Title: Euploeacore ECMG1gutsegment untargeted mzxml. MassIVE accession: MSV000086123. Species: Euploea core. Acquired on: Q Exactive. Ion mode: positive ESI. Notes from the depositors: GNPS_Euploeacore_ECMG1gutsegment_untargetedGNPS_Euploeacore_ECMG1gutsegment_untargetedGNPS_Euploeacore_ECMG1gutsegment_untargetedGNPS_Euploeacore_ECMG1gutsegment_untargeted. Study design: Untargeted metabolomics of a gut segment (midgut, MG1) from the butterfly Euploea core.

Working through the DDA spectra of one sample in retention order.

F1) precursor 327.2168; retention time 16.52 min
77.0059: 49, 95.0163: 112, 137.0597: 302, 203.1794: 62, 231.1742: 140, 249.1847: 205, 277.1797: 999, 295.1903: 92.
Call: Likely formula C18H30O5 ([M+H]+, ion C18H31O5+).
Possible structures for C18H30O5 [M+H]+ (probability): 0.41 11-(2-methoxy-3,4-dimethyl-5-oxofuran-2-yl)undecanoic acid, COC1(CCCCCCCCCCC(=O)O)OC(=O)C(C)=C1C | 0.11 COC(=O)CCCCCCCCCCC1(O)OC(=O)C(C)=C1C | 0.48 other

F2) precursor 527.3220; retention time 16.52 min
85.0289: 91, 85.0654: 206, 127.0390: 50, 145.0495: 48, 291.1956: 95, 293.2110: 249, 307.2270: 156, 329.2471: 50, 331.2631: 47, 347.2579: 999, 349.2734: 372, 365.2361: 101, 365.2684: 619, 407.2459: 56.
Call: Ion formula probably C28H47O9+.

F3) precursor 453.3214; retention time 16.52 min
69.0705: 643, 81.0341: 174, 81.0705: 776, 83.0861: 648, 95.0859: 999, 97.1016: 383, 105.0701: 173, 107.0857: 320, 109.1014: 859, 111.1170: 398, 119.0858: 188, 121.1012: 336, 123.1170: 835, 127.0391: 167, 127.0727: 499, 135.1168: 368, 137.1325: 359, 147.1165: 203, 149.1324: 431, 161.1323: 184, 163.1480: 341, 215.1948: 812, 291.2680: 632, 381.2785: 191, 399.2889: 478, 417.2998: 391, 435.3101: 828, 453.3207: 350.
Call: Ion formula C26H45O6+; adduct and structure open.

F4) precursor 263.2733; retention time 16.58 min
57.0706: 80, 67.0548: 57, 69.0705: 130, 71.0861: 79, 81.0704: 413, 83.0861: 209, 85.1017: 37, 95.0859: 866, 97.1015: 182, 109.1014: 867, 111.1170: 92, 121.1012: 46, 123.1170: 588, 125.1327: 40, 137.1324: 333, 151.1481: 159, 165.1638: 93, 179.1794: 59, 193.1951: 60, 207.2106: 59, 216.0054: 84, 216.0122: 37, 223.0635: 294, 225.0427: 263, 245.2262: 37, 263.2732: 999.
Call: Ion formula C19H35+; adduct and structure open.

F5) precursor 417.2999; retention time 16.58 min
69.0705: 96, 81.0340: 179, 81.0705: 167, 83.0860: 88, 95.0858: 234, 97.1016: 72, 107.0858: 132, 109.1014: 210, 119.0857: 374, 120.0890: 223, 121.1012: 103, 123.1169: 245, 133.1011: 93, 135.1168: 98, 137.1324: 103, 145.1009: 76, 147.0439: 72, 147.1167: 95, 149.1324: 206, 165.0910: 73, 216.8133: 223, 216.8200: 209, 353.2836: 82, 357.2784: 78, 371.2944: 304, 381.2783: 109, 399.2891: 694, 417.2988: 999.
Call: Peaks explained: 399.2891 C26H39O3+, 371.2944 C25H39O2+, 123.1169 C9H15+, 119.0857 C9H11+, 109.1014 C8H13+, 95.0858 C7H11+. Precursor ion composition C26H41O4+; no structure assigned. Possibly an in-source product of F3.

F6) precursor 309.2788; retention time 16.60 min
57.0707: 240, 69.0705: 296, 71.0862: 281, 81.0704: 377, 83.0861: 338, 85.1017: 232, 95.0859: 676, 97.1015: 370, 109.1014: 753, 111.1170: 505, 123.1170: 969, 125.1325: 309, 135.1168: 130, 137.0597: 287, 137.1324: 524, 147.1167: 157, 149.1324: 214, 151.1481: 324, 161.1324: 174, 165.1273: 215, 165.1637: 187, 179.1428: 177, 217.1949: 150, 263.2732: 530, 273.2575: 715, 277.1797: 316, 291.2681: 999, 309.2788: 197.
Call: Ion formula C20H37O2+; adduct and structure open.

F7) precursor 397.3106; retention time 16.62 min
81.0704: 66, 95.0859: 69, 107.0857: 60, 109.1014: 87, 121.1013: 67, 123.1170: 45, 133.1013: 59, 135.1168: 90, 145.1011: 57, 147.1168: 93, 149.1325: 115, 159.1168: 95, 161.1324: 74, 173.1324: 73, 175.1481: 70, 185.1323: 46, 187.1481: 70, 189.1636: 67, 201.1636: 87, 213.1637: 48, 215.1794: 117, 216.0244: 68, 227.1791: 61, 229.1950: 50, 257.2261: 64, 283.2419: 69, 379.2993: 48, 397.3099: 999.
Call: Ion formula C27H41O2+; adduct and structure open. Likely class: Steroids and steroid derivatives.

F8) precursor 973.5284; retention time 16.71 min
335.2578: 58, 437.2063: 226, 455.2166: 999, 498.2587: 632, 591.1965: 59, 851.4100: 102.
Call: [2M+Na]+ of LPE 18:3, C23H42NO7P. Another ion of the same compound would help confirm this.

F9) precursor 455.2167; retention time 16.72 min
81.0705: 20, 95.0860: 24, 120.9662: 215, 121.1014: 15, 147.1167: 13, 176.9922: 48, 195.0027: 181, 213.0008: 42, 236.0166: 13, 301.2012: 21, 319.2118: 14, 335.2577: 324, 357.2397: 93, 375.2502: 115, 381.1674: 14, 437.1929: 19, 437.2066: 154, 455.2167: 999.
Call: Fragment formulas: 437.2066 C21H35NaO6P+, 375.2502 C21H36NaO4+, 357.2397 C21H34NaO3+, 335.2577 C19H36NaO3+, 195.0027 C3H9NaO6P+, 176.9922 C3H7NaO5P+. Ion formula C21H37NaO7P+; adduct and structure open. Likely class: Glycerophospholipids. Co-elutes with F8, which gives this ion as a fragment: possibly formed in the source.

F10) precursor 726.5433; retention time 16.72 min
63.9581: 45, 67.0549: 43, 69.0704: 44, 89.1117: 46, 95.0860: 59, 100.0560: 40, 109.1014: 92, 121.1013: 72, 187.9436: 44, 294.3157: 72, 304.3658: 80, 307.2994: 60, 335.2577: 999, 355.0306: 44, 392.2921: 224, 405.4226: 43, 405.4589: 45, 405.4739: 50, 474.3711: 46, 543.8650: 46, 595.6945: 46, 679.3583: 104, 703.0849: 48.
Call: Ion formula C41H77NO7P+; adduct and structure open.

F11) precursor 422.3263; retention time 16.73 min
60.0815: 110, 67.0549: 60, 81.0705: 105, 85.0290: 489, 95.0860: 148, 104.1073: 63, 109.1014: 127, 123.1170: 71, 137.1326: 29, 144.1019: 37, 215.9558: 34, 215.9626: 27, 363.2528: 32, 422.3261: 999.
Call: Lipid: CAR 18:3 (C25H43NO4, [M+H]+).

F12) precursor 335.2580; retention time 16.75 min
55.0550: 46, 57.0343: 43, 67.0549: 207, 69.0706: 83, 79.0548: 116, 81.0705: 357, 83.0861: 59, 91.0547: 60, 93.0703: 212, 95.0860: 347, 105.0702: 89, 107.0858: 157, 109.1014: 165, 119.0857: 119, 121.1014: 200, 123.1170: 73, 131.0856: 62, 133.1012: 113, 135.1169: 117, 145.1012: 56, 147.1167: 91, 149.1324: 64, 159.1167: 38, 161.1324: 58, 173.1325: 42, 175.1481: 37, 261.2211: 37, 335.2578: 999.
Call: Main product ions: 121.1014 C9H13+, 109.1014 C8H13+, 95.0860 C7H11+, 93.0703 C7H9+, 81.0705 C6H9+, 67.0549 C5H7+. Ion formula C21H35O3+; adduct and structure open. May be an in-source fragment of F9.

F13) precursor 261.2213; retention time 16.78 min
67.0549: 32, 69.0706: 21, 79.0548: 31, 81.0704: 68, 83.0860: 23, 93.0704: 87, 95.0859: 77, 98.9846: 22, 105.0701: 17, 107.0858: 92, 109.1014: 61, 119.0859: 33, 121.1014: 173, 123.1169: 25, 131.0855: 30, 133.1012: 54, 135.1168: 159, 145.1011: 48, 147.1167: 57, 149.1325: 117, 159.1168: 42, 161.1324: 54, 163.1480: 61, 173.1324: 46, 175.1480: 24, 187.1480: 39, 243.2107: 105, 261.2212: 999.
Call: Ion formula C18H29O+; adduct and structure open. Likely class: Fatty Acyls.

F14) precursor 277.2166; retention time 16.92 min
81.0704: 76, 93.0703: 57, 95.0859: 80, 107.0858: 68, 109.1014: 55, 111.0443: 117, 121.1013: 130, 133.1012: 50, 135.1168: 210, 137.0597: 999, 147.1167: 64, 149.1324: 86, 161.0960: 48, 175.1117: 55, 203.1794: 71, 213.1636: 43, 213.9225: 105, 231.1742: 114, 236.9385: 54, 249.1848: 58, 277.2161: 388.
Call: Ion formula C18H29O2+; adduct and structure open. Likely class: Fatty Acyls.

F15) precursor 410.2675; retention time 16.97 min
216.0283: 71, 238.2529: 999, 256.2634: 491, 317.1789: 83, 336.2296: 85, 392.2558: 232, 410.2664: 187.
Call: Peaks explained: 392.2558 C19H39NO5P+, 256.2634 C16H34NO+, 238.2529 C16H32N+. [M+H]+ of LPE O-14:1, C19H40NO6P.

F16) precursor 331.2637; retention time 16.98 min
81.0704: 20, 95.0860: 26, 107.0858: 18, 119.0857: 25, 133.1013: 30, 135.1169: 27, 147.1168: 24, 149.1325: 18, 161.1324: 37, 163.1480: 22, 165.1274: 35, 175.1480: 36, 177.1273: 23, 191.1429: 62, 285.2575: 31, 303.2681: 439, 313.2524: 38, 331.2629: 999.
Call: Ion formula C22H35O2+; adduct and structure open.

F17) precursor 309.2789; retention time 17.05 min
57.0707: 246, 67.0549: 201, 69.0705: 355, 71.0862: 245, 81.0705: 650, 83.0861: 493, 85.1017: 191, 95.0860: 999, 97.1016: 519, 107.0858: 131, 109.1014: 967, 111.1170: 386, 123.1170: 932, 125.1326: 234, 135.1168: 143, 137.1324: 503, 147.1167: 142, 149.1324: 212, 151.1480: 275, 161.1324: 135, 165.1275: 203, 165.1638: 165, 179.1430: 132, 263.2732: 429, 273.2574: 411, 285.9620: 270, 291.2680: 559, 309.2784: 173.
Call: Assigned ions: 109.1014 C8H13+, 95.0860 C7H11+. Ion formula C20H37O2+; adduct and structure open. Likely class: Fatty Acyls.

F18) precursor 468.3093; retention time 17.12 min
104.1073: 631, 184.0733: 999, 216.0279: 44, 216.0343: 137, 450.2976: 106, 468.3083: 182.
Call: Fragment formulas: 450.2976 C22H45NO6P+, 184.0733 C5H15NO4P+, 104.1073 C5H14NO+. Level 3: LPC 14:0 | C22H46NO7P | [M+H]+.

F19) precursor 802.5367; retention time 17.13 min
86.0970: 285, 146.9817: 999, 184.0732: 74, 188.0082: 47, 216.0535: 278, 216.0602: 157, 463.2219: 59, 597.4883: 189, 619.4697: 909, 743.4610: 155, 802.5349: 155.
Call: Likely formula C44H78NO8P ([M+Na]+, ion C44H78NNaO8P+). Likely class: Glycerophospholipids.

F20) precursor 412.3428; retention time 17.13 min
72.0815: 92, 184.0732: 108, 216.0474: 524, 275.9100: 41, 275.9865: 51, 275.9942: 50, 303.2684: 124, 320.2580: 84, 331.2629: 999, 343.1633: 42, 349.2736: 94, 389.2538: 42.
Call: Ion formula C24H46NO4+; adduct and structure open.

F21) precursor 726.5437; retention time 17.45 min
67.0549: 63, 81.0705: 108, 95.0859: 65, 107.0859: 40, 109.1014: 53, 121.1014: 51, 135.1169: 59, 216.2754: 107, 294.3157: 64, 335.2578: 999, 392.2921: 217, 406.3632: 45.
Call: Ion formula C41H77NO7P+; adduct and structure open. Likely class: Glycerophospholipids.

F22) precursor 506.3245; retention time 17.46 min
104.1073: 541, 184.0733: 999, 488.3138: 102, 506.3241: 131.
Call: Main product ions: 488.3138 C25H47NO6P+, 184.0733 C5H15NO4P+, 104.1073 C5H14NO+. Level 3: LPC 17:2 | C25H48NO7P | [M+H]+.
